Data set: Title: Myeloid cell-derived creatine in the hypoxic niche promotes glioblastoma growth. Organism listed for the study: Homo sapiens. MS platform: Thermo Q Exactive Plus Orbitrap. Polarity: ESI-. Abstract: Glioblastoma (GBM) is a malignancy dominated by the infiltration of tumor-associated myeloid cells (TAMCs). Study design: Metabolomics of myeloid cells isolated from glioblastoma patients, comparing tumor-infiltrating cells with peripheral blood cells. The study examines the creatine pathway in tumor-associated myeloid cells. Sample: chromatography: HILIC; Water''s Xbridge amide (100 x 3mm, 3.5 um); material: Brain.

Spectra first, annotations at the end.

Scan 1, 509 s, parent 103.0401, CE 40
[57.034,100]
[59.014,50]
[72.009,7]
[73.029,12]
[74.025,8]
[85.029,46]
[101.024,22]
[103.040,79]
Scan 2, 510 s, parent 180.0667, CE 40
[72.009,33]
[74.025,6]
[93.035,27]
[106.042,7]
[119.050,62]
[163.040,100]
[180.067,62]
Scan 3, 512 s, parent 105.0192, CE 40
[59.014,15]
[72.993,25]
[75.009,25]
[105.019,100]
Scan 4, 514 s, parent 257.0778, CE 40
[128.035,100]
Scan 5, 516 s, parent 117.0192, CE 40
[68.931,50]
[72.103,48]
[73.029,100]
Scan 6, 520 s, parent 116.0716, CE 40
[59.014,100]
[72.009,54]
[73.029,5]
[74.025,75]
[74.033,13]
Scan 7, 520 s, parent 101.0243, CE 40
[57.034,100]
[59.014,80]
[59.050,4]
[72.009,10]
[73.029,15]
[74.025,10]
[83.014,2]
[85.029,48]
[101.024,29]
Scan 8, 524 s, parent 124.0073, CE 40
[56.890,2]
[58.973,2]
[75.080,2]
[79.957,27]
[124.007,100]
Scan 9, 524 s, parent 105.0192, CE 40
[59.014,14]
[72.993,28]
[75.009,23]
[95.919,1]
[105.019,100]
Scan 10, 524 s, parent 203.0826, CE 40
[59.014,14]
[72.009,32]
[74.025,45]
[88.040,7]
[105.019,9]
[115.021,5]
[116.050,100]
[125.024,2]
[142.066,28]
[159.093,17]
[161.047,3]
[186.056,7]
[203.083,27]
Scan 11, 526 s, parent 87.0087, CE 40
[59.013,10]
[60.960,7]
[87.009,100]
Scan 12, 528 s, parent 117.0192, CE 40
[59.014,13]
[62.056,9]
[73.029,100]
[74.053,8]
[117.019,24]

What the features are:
1 (103.0401): Ion formula C4H7O3-; adduct and structure open.
Peaks:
57.034 C3H5O-
59.014 C2H3O2-
73.029 C3H5O2-
85.029 C4H5O2-
103.040 C4H7O3- precursor
2 (180.0667): Neutral formula C9H11NO3 ([M-H]-); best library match Tyrosine, SMILES NC(Cc1ccc(O)cc1)C(=O)O.
Peaks:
72.009 C2H2NO2-
74.025 C2H4NO2- glycinate
93.035 C6H5O-
119.050 C8H7O-
163.040 C9H7O3-
180.067 C9H10NO3- precursor
3 (105.0192): Ion formula C3H5O4-; adduct and structure open.
Peaks:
59.014 C2H3O2-
72.993 C2HO3-
75.009 C2H3O3-
105.019 C3H5O4- precursor
4 (257.0778): Ion formula C10H13N2O6-; adduct and structure open. Likely class: Carboxylic acids and derivatives.
Peaks:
128.035 C5H6NO3-
5 (117.0192): Ion formula C4H5O4-; adduct and structure open.
Peaks:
73.029 C3H5O2-
6 (116.0716): Ion formula C5H10NO2-; adduct and structure open. Likely class: Carboxylic acids and derivatives. Estimated probability 1.00.
Peaks:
59.014 C2H3O2-
72.009 C2H2NO2-
73.029 C3H5O2-
74.025 C2H4NO2-
7 (101.0243): Ion formula C4H5O3-; adduct and structure open.
Peaks:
57.034 C3H5O-
59.014 C2H3O2-
73.029 C3H5O2-
101.024 C4H5O3- precursor
8 (124.0073): Ion C2H6NO3S-, likely [M-H]- of C2H7NO3S; structure open.
Possible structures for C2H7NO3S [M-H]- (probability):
Taurine, NCCS(=O)(=O)O (0.48)
dimethylsulfamic acid, CN(C)S(=O)(=O)O (0.03)
something else (0.49)
9 (105.0192): Ion formula C3H5O4-; adduct and structure open. Estimated probability 1.00.
Peaks:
59.014 C2H3O2-
72.993 C2HO3-
75.009 C2H3O3-
105.019 C3H5O4- precursor
10 (203.0826): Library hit: Tryptophan; C11H12N2O2; [M-H]-; NC(Cc1c[nH]c2ccccc12)C(=O)O.
Peaks:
72.009 C2H2NO2-
74.025 C2H4NO2- glycinate
116.050 C8H6N-
142.066 C10H8N-
159.093 C10H11N2-
186.056 C11H8NO2-
203.083 C11H11N2O2- precursor
11 (87.0087): Ion formula C3H3O3-; adduct and structure open. This ion alone may not settle the call. Estimated probability 0.98.
Peaks:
59.013 C2H3O2-
87.009 C3H3O3- precursor
12 (117.0192): Ion formula C4H5O4-; adduct and structure open. Estimated probability 1.00.
Peaks:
59.014 C2H3O2-
73.029 C3H5O2-
117.019 C4H5O4- precursor
